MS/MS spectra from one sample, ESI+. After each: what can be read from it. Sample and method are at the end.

{"id": "F1", "z": "1+", "selectedIonMz": 88.0392, "masses": [42.0338, 43.0178, 44.0003, 44.0494, 46.0287, 61.8942, 70.0287, 88.0393], "heights": [76, 999, 68, 62, 426, 83, 361, 540], "ann": ["C2H4N+ (loss of CH2O2)", "C2H3O+ (loss of CH3NO)", "", "C2H6N+ (loss of CO2)", "CH4NO+ (loss of C2H2O)", "", "C3H4NO+ (loss of H2O)", "C3H6NO2+ (precursor)"]}
Call: Composition C3H6NO2+; not identified further. May be an in-source fragment. (p = 0.99). Elutes at 710 s. Collision energy 50.

{"id": "F2", "z": "1+", "selectedIonMz": 197.1282, "masses": [59.9882, 70.0652, 84.0810, 98.0598, 136.0750, 154.0868], "heights": [393, 710, 475, 652, 999, 540], "ann": ["", "C4H8N+ (loss of C6H9NO2)", "C5H10N+ (loss of C5H7NO2)", "C5H8NO+ (loss of C5H9NO)", "C8H10NO+ (loss of C2H7NO)", "C8H12NO2+ (loss of C2H5N)"]}
Call: Composition C10H17N2O2+; not identified further. (p = 0.96). Elutes at 714 s. Collision energy 50.

{"id": "F3", "z": "1+", "selectedIonMz": 331.2338, "masses": [55.0541, 60.0556, 70.0650, 72.0807, 84.0807, 86.0964, 97.0760, 112.0866, 114.1025, 115.0866, 116.0705, 129.1022, 130.0859, 130.0975, 133.0972, 142.0975, 147.1126, 157.0963, 158.0923, 175.1189, 218.1497, 296.1722], "heights": [51, 159, 541, 999, 158, 148, 26, 77, 31, 77, 201, 690, 62, 65, 27, 24, 64, 74, 187, 401, 48, 64], "ann": ["C4H7+", "", "C4H8N+", "C4H10N+", "C5H10N+", "C5H12N+", "", "C5H10N3+", "", "C5H11N2O+", "C5H10NO2+", "C6H13N2O+", "C6H12NO2+", "C5H12N3O+", "", "", "C6H15N2O2+ (loss of C9H16N2O2)", "C7H13N2O2+ (loss of C8H18N2O2)", "C6H12N3O2+ (loss of C9H19NO2)", "C6H15N4O2+ (loss of C9H16O2)", "C9H20N3O3+ (loss of C6H11NO)", ""]}
Call: Likely formula C15H30N4O4 ([M+H]+, ion C15H31N4O4+). (p = 0.99). Elutes at 708 s. Collision energy 50.

{"id": "F4", "z": "1+", "selectedIonMz": 175.1440, "masses": [46.0652, 60.0555, 70.0650, 71.0492, 72.0809, 84.0807, 85.0653, 112.0867, 116.0707, 130.0862, 130.0978, 130.1228, 158.0926, 175.1441], "heights": [44, 332, 999, 22, 64, 731, 21, 30, 158, 131, 107, 56, 55, 59], "ann": ["C2H8N+ (loss of C6H11NO2)", "", "C4H8N+ (loss of C4H11NO2)", "", "C4H10N+ (loss of C4H9NO2)", "C5H10N+ (loss of C3H9NO2)", "", "", "C5H10NO2+ (loss of C3H9N)", "C6H12NO2+ (loss of C2H7N)", "", "C7H16NO+ (loss of CH3NO)", "", "C8H19N2O2+ (precursor)"]}
Call: Composition C8H19N2O2+; not identified further. Class: Carboxylic acids and derivatives. (p = 1.00). Elutes at 713 s. Collision energy 50.

{"id": "F5", "z": "1+", "selectedIonMz": 134.0447, "masses": [43.0178, 44.0496, 46.0288, 70.0289, 74.0236, 76.0837, 88.0392], "heights": [123, 60, 136, 105, 999, 44, 296], "ann": ["C2H3O+ (loss of C2H5NO3)", "C2H6N+ (loss of C2H2O4)", "CH4NO+ (loss of C3H4O3)", "C3H4NO+ (loss of CH2O2 + H2O)", "C2H4NO2+ (loss of C2H4O2)", "", "C3H6NO2+ (loss of CH2O2)"]}
Call: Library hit: Aspartic acid; C4H7NO4; [M+H]+; NC(CC(=O)O)C(=O)O. Elutes at 707 s. Collision energy 50.

{"id": "F6", "z": "1+", "selectedIonMz": 474.2923, "masses": [56.0496, 69.0071, 70.0652, 72.0807, 84.0807, 129.1022, 201.1247, 240.1368], "heights": [67, 47, 202, 238, 999, 262, 75, 74], "ann": ["C3H6N+", "", "C4H8N+", "C4H10N+", "C5H10N+", "C6H13N2O+", "", ""]}
Call: Composition C21H40N5O7+; not identified further. (p = 0.97). Elutes at 709 s. Collision energy 50.

{"id": "F7", "z": "1+", "selectedIonMz": 441.2090, "masses": [70.0651, 86.0964, 95.0605, 110.0713, 122.0714, 134.0719, 150.0664, 155.9121, 167.0933, 178.0607, 195.0877], "heights": [122, 150, 217, 999, 958, 99, 205, 110, 539, 633, 838], "ann": ["C4H8N+", "C5H12N+", "C5H7N2+", "C5H8N3+", "C6H8N3+", "C7H8N3+", "C7H8N3O+", "", "C7H11N4O+", "C8H8N3O2+", "C8H11N4O2+"]}
Call: Likely formula C18H28N6O7 ([M+H]+, ion C18H29N6O7+). (p = 0.94). Elutes at 708 s. Collision energy 50.

{"id": "F8", "z": "1+", "selectedIonMz": 156.0766, "masses": [82.0524, 83.0603, 93.0446, 95.0603, 110.0712, 156.0767], "heights": [30, 119, 73, 75, 999, 102], "ann": ["", "C4H7N2+ (loss of C2H3NO2)", "C5H5N2+ (loss of CH5NO2)", "C5H7N2+ (loss of CH3NO2)", "C5H8N3+ histidine immonium", "C6H10N3O2+ (precursor)"]}
Call: [M+H]+, C6H9N3O2, NC(Cc1cnc[nH]1)C(=O)O, histidine [level 2]. Elutes at 714 s. Collision energy 50.

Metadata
Organism: Escherichia coli
MS platform: Thermo Orbitrap Exploris 240
Sample metadata: dose: 4x MIC; time: 4 h; strain: clinical isolate; material: culture supernatant
Study: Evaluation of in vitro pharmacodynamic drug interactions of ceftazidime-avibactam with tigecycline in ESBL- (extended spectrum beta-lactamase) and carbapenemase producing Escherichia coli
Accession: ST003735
